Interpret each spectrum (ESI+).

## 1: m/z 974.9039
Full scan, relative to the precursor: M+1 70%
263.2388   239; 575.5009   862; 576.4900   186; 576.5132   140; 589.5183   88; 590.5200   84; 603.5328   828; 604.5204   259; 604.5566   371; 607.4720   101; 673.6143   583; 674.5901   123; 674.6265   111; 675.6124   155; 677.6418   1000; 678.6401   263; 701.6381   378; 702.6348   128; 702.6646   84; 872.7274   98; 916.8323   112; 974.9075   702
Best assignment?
The ion is C62H120NO6+. Likely class: Glycerolipids. (p = 0.98). It comes off at 665 s. Collision energy 20.
Annotated peaks: 974.9075: precursor; 916.8323: C58H110NO6+ loss of C4H10; 702.6646: C42H88NO6+; 678.6401: C43H84NO4+; 677.6418: C44H85O4+; 674.6265: C40H84NO6+; 673.6143: C44H81O4+; 604.5566: C35H74NO6+; 603.5328: C39H71O4+; 590.5200: C37H68NO4+; 589.5183: C38H69O4+; 575.5009: C37H67O4+; 263.2388: C18H31O+

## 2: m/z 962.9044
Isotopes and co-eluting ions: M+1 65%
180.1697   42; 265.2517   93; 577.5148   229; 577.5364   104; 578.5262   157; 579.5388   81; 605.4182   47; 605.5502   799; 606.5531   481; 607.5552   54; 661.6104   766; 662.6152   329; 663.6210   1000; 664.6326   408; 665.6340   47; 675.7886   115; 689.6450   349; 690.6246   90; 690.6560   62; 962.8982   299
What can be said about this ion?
The ion is C61H120NO6+. Likely class: Glycerolipids. (p = 1.00). It comes off at 666 s. Collision energy 20.
Annotated peaks: 689.6450: C45H85O4+; 661.6104: C43H81O4+; 605.5502: C39H73O4+; 579.5388: C37H71O4+; 265.2517: C18H33O+

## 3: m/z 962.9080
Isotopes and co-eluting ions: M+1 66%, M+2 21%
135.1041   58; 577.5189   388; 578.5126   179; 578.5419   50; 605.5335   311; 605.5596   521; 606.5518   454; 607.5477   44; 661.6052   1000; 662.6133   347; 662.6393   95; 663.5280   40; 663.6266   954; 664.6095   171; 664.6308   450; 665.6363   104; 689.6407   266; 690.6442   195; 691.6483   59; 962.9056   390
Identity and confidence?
The ion is C61H120NO6+. Likely class: Glycerolipids. (p = 1.00). It comes off at 667 s. Collision energy 20.
Annotated peaks: 962.9056: precursor; 690.6442: C44H84NO4+; 689.6407: C45H85O4+; 663.6266: C43H83O4+; 662.6133: C42H80NO4+; 606.5518: C38H72NO4+; 578.5126: C36H68NO4+; 577.5189: C37H69O4+

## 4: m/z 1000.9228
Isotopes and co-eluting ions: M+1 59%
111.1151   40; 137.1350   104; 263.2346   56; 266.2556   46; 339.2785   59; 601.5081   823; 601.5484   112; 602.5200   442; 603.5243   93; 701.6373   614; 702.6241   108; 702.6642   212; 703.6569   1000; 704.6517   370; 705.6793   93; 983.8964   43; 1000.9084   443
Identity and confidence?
The ion is C64H122NO6+. Likely class: Glycerolipids. (p = 0.99). It comes off at 665 s. Collision energy 20.
Annotated peaks: 983.8964: C64H119O6+ loss of NH3; 705.6793: C46H89O4+; 704.6517: C45H86NO4+; 703.6569: C46H87O4+; 702.6642: C42H88NO6+; 602.5200: C38H68NO4+

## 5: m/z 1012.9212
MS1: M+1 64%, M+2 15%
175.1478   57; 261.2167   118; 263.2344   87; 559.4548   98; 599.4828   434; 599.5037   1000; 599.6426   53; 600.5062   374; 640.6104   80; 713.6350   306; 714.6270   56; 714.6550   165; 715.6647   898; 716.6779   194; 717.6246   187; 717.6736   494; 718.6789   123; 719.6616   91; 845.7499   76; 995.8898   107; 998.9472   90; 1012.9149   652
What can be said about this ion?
The ion is best explained as C65H122NO6+. It comes off at 664 s. Collision energy 20.
Annotated peaks: 719.6616: C46H87O5+; 717.6736: C47H89O4+; 716.6779: C43H90NO6+; 715.6647: C47H87O4+; 599.5037: C39H67O4+; 175.1478: C13H19+

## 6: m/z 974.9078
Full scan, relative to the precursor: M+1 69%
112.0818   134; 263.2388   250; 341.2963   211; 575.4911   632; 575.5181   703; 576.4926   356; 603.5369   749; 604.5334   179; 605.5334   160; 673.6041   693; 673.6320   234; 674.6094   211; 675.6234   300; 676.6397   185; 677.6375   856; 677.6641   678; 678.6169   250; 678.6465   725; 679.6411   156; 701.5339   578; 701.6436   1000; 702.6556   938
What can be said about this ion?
The ion is C62H120NO6+. Likely class: Glycerolipids. (p = 0.95). It comes off at 666 s. Collision energy 20.
Annotated peaks: 701.6436: C46H85O4+; 673.6320: C41H85O6+; 604.5334: C38H70NO4+; 603.5369: C39H71O4+; 263.2388: C18H31O+

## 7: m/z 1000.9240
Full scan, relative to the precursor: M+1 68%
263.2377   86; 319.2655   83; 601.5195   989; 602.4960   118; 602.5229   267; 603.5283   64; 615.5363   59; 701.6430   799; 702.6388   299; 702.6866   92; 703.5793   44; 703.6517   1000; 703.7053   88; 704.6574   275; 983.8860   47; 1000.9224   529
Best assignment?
The ion is C64H122NO6+. Likely class: Glycerolipids. (p = 1.00). It comes off at 666 s. Collision energy 20.
Annotated peaks: 1000.9224: precursor; 702.6388: C45H84NO4+; 701.6430: C46H85O4+; 615.5363: C40H71O4+; 601.5195: C39H69O4+; 319.2655: C21H35O2+; 263.2377: C18H31O+

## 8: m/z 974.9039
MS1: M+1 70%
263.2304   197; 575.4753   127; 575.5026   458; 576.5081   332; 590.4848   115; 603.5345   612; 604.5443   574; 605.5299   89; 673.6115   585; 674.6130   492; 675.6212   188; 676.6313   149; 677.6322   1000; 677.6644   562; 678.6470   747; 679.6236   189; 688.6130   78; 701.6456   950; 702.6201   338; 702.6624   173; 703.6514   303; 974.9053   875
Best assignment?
The ion is C62H120NO6+. Likely class: Glycerolipids. (p = 0.98). It comes off at 665 s. Collision energy 20.
Annotated peaks: 974.9053: precursor; 702.6624: C42H88NO6+; 701.6456: C46H85O4+; 679.6236: C43H83O5+; 674.6130: C43H80NO4+; 673.6115: C44H81O4+; 603.5345: C39H71O4+; 575.5026: C37H67O4+

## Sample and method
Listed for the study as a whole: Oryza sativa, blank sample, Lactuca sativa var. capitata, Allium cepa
Instrument: Waters Xevo G2 Q-Tof
Run details: tissue: seed; biomaterial provider: NARO Genebank; organism: Glycine max; cultivar: Misuzu; bio material: MAFF:JP28856
Project: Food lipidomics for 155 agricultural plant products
